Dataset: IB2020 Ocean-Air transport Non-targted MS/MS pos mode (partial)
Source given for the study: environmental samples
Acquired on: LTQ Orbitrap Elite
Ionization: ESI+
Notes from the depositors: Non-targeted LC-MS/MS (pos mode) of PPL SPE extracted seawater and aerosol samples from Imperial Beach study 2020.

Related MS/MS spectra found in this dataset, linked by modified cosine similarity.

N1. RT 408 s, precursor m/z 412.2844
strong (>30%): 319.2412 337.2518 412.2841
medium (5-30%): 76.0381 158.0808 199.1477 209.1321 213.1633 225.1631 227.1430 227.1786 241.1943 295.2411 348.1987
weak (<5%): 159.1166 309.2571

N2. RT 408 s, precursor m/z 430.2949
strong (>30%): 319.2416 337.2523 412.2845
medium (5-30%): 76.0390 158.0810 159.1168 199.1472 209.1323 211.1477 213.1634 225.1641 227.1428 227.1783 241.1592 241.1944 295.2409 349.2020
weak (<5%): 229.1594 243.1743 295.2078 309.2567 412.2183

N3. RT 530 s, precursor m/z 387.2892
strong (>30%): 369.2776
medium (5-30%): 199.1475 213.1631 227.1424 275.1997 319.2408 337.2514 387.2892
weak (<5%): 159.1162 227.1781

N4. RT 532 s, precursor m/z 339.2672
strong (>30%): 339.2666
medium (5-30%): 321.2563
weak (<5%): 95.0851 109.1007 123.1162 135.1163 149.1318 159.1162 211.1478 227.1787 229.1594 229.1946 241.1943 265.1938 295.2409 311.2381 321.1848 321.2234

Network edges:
N2 - N1: 18.0105 (+H2O)
N2 - N3: 43.0056 (+CHNO)
N3 - N4: 48.0221 (+CH4O2)

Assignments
N2: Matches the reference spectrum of glycocholic acid. Formula C26H43NO6, ion [M+H-2H2O]+, structure OC1CC2CC(O)CCC2(C)C2CC(O)C3(C)C(C(C)CCC(=O)NCC(=O)O)CCC3C12. (Steroids and steroid derivatives)
N1: Ion formula C26H38NO3+; adduct and structure open. Class: Steroids and steroid derivatives. Possibly an in-source product of N2.
N3: Peaks explained: 369.2776 C25H37O2+, 337.2514 C24H33O+, 319.2408 C24H31+, 227.1424 C16H19O+, 213.1631 C16H21+, 199.1475 C15H19+. Ion formula C25H39O3+; adduct and structure open. Class: Steroids and steroid derivatives.
N4: Tentative composition C24H35O+.
